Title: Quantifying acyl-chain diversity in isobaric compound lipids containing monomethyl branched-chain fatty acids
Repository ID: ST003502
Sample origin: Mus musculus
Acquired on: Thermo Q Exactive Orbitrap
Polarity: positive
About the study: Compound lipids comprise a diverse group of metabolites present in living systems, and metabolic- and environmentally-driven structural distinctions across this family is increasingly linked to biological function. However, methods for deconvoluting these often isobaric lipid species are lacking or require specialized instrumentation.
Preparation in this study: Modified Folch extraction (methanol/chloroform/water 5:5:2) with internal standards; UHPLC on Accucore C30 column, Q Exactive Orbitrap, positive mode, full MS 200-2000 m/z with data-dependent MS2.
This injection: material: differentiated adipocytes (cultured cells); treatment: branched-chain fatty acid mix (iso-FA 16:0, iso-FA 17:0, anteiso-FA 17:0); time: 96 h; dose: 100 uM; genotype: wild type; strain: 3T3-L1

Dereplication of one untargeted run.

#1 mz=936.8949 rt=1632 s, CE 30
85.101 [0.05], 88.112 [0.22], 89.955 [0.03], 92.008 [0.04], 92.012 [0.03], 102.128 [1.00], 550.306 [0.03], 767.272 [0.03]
The ion is C59H118NO6+.
Peak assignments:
- m/z 85.101 C6H13+

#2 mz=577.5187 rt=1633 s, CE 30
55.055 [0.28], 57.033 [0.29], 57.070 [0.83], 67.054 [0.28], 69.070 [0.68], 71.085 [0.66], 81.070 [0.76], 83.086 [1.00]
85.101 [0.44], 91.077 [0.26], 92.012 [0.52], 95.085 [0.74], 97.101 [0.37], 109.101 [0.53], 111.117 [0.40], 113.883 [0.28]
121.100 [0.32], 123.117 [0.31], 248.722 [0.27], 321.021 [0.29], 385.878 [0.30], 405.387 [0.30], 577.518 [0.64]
The ion is C37H69O4+.
Peak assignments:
- m/z 55.055 C4H7+
- m/z 57.033 C3H5O+
- m/z 57.070 C4H9+
- m/z 67.054 C5H7+
- m/z 69.070 C5H9+
- m/z 71.085 C5H11+
- m/z 81.070 C6H9+
- m/z 83.086 C6H11+
- m/z 85.101 C6H13+
- m/z 95.085 C7H11+
- m/z 97.101 C7H13+
- m/z 109.101 C8H13+
- m/z 111.117 C8H15+
- m/z 121.100 C9H13+
- m/z 123.117 C9H15+
- m/z 577.518 C37H69O4+ (precursor)

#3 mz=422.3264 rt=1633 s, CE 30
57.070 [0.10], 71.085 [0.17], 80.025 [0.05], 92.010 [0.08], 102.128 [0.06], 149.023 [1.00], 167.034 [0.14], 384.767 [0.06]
Ion C25H44NO4+, likely [M+NH4]+ of C25H40O4; structure open.
Peak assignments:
- m/z 57.070 C4H9+
- m/z 71.085 C5H11+
- m/z 149.023 C8H5O3+
- m/z 167.034 C8H7O4+

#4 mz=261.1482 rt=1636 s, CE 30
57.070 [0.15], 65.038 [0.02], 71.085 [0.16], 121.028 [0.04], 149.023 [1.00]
The ion is C16H21O3+.
Peak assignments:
- m/z 57.070 C4H9+
- m/z 71.085 C5H11+
- m/z 121.028 C7H5O2+
- m/z 149.023 C8H5O3+

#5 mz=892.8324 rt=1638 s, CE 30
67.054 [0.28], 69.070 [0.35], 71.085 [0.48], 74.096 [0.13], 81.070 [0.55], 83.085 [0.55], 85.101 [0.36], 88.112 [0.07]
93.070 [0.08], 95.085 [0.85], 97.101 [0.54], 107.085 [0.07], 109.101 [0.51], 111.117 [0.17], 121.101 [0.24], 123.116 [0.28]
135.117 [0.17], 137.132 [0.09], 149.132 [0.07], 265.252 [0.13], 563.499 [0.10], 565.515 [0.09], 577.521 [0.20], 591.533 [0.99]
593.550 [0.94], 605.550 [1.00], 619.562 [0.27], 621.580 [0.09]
The ion is C56H110NO6+.
Peak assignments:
- m/z 67.054 C5H7+
- m/z 69.070 C5H9+
- m/z 71.085 C5H11+
- m/z 81.070 C6H9+
- m/z 83.085 C6H11+
- m/z 85.101 C6H13+
- m/z 93.070 C7H9+
- m/z 95.085 C7H11+
- m/z 97.101 C7H13+
- m/z 107.085 C8H11+
- m/z 109.101 C8H13+
- m/z 111.117 C8H15+
- m/z 121.101 C9H13+
- m/z 123.116 C9H15+
- m/z 135.117 C10H15+
- m/z 137.132 C10H17+
- m/z 149.132 C11H17+
- m/z 265.252 C18H33O+
- m/z 591.533 C38H71O4+
- m/z 593.550 C38H73O4+
- m/z 605.550 C39H73O4+
- m/z 621.580 C40H77O4+

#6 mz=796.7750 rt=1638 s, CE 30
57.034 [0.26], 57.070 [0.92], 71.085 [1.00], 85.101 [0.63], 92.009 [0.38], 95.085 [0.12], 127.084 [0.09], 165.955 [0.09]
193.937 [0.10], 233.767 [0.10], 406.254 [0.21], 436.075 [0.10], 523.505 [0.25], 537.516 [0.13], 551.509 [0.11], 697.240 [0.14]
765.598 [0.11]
Ion C50H102NO5+, likely [M+NH4]+ of C50H98O5; structure open.
Peak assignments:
- m/z 57.034 C3H5O+
- m/z 57.070 C4H9+
- m/z 71.085 C5H11+
- m/z 85.101 C6H13+
- m/z 95.085 C7H11+

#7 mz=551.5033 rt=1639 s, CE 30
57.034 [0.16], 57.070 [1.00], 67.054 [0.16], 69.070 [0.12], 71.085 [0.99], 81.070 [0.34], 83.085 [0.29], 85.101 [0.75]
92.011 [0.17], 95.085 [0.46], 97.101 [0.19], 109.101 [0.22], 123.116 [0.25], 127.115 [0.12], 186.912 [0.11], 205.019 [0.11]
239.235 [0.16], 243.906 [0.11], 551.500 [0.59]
The ion is C35H67O4+.
Peak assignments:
- m/z 57.034 C3H5O+
- m/z 57.070 C4H9+
- m/z 67.054 C5H7+
- m/z 69.070 C5H9+
- m/z 71.085 C5H11+
- m/z 81.070 C6H9+
- m/z 83.085 C6H11+
- m/z 85.101 C6H13+
- m/z 95.085 C7H11+
- m/z 97.101 C7H13+
- m/z 109.101 C8H13+
- m/z 123.116 C9H15+
- m/z 551.500 C35H67O4+ (precursor)

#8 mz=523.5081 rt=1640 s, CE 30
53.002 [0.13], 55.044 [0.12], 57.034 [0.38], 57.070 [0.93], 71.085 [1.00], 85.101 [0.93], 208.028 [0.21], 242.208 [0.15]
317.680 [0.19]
Best ion formula, uncertain: C34H67O3+.
Peak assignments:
- m/z 53.002 C3HO+
- m/z 57.034 C3H5O+
- m/z 57.070 C4H9+
- m/z 71.085 C5H11+
- m/z 85.101 C6H13+

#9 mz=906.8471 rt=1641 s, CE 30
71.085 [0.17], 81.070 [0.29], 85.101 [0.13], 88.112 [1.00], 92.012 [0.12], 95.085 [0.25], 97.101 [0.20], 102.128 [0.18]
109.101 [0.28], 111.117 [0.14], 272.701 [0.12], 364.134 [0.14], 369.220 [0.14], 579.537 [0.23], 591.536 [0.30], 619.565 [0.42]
The ion is C57H112NO6+. Likely class: Glycerolipids.
Peak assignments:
- m/z 71.085 C5H11+
- m/z 81.070 C6H9+
- m/z 85.101 C6H13+
- m/z 95.085 C7H11+
- m/z 97.101 C7H13+
- m/z 109.101 C8H13+
- m/z 111.117 C8H15+
- m/z 619.565 C40H75O4+

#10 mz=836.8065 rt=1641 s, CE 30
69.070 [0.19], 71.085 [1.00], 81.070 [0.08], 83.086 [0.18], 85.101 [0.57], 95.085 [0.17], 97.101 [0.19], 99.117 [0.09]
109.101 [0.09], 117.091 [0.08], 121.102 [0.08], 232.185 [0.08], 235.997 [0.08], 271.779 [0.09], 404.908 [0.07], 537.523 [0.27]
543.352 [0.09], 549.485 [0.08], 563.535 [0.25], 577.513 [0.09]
Ion C53H106NO5+, likely [M+NH4]+ of C53H102O5; structure open.
Peak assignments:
- m/z 69.070 C5H9+
- m/z 71.085 C5H11+
- m/z 81.070 C6H9+
- m/z 83.086 C6H11+
- m/z 85.101 C6H13+
- m/z 95.085 C7H11+
- m/z 97.101 C7H13+
- m/z 99.117 C7H15+
- m/z 109.101 C8H13+
- m/z 117.091 C6H13O2+
- m/z 121.102 C9H13+
- m/z 537.523 C35H69O3+

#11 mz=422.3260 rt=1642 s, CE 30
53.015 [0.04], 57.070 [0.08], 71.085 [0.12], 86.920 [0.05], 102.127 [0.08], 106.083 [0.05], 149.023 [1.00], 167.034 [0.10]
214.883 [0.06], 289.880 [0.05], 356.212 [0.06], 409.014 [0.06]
Ion C25H44NO4+, likely [M+NH4]+ of C25H40O4; structure open. Likely class: Benzene and substituted derivatives.
Peak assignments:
- m/z 57.070 C4H9+
- m/z 71.085 C5H11+
- m/z 149.023 C8H5O3+
- m/z 167.034 C8H7O4+

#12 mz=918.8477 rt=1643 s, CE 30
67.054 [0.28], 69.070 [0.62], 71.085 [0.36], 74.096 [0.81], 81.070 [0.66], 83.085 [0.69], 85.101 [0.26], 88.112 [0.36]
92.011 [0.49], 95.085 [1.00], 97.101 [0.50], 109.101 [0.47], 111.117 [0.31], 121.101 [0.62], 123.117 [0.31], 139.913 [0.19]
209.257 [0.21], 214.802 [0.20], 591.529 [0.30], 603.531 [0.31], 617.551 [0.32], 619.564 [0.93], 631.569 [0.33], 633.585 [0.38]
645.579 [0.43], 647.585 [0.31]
The ion is C58H112NO6+. Likely class: Glycerolipids.
Peak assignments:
- m/z 67.054 C5H7+
- m/z 69.070 C5H9+
- m/z 71.085 C5H11+
- m/z 81.070 C6H9+
- m/z 83.085 C6H11+
- m/z 85.101 C6H13+
- m/z 95.085 C7H11+
- m/z 97.101 C7H13+
- m/z 109.101 C8H13+
- m/z 111.117 C8H15+
- m/z 121.101 C9H13+
- m/z 123.117 C9H15+
- m/z 603.531 C39H71O4+
- m/z 617.551 C40H73O4+
- m/z 619.564 C40H75O4+
- m/z 645.579 C42H77O4+
- m/z 647.585 C41H77NO4+•

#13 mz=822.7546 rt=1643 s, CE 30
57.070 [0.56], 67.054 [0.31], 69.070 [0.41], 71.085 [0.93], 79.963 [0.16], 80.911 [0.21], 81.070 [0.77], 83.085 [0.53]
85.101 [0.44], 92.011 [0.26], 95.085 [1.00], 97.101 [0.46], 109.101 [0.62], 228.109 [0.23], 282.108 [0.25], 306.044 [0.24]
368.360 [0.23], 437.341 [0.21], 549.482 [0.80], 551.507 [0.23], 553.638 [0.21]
Best ion formula, uncertain: C51H100NO6+.
Peak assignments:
- m/z 57.070 C4H9+
- m/z 67.054 C5H7+
- m/z 69.070 C5H9+
- m/z 71.085 C5H11+
- m/z 81.070 C6H9+
- m/z 83.085 C6H11+
- m/z 85.101 C6H13+
- m/z 95.085 C7H11+
- m/z 97.101 C7H13+
- m/z 109.101 C8H13+
- m/z 437.341 C30H45O2+

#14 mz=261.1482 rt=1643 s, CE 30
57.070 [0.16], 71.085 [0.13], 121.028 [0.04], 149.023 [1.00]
The ion is C16H21O3+. Likely class: Benzene and substituted derivatives.
Peak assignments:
- m/z 57.070 C4H9+
- m/z 71.085 C5H11+
- m/z 149.023 C8H5O3+

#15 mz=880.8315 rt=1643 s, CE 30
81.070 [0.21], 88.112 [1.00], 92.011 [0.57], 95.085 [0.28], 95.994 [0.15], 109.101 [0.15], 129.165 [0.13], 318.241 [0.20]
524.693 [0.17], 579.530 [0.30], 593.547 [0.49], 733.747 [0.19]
The ion is C55H110NO6+. Likely class: Glycerolipids.
Peak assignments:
- m/z 81.070 C6H9+
- m/z 95.085 C7H11+
- m/z 109.101 C8H13+

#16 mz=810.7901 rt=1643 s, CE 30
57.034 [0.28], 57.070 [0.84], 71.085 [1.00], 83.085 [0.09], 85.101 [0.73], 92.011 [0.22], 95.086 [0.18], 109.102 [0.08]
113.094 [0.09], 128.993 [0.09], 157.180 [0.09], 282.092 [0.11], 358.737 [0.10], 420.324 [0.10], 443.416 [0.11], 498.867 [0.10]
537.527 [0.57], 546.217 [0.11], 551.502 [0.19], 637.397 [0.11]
Best ion formula, uncertain: C51H104NO5+.
Peak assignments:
- m/z 57.034 C3H5O+
- m/z 57.070 C4H9+
- m/z 71.085 C5H11+
- m/z 83.085 C6H11+
- m/z 85.101 C6H13+
- m/z 95.086 C7H11+
- m/z 109.102 C8H13+

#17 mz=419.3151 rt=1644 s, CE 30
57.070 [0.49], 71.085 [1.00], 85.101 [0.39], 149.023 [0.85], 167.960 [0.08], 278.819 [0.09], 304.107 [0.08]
The ion is C26H43O4+.
Peak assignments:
- m/z 57.070 C4H9+
- m/z 71.085 C5H11+
- m/z 85.101 C6H13+
- m/z 149.023 C8H5O3+

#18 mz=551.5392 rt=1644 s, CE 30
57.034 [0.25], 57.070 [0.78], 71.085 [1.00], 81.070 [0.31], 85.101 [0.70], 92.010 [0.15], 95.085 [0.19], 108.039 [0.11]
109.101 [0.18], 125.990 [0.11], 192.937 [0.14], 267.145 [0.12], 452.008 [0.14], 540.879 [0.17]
Ion C36H71O3+; neutral C36H70O3, RDBE 2; structure open.
Peak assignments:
- m/z 57.034 C3H5O+
- m/z 57.070 C4H9+
- m/z 71.085 C5H11+
- m/z 81.070 C6H9+
- m/z 85.101 C6H13+
- m/z 95.085 C7H11+
- m/z 109.101 C8H13+

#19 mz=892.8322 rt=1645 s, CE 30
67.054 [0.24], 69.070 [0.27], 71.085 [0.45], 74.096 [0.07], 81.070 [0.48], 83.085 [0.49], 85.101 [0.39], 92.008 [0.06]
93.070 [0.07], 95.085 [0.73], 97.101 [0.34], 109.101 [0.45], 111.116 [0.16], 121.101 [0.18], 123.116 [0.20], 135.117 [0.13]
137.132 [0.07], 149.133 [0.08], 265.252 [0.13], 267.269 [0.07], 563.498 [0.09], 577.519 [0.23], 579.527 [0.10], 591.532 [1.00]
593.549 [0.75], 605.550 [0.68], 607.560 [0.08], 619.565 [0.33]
triacylglycerol; TG 53:1; C56H106O6; [M+NH4]+.
Peak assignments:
- m/z 67.054 C5H7+
- m/z 69.070 C5H9+
- m/z 71.085 C5H11+
- m/z 74.096 C4H12N+
- m/z 81.070 C6H9+
- m/z 83.085 C6H11+
- m/z 85.101 C6H13+
- m/z 93.070 C7H9+
- m/z 95.085 C7H11+
- m/z 97.101 C7H13+
- m/z 109.101 C8H13+
- m/z 111.116 C8H15+
- m/z 121.101 C9H13+
- m/z 123.116 C9H15+
- m/z 135.117 C10H15+
- m/z 137.132 C10H17+
- m/z 149.133 C11H17+
- m/z 265.252 C18H33O+
- m/z 577.519 C37H69O4+
- m/z 591.532 C38H71O4+
- m/z 593.549 C38H73O4+
- m/z 605.550 C39H73O4+
- m/z 619.565 C40H75O4+

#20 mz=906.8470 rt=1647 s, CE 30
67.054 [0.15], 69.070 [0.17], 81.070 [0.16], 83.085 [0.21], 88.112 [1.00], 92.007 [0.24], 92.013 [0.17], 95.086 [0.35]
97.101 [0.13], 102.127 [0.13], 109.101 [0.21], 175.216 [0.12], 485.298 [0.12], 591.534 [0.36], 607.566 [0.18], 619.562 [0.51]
The ion is C57H112NO6+.
Peak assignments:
- m/z 67.054 C5H7+
- m/z 69.070 C5H9+
- m/z 81.070 C6H9+
- m/z 83.085 C6H11+
- m/z 95.086 C7H11+
- m/z 97.101 C7H13+
- m/z 109.101 C8H13+
- m/z 591.534 C38H71O4+
- m/z 607.566 C39H75O4+
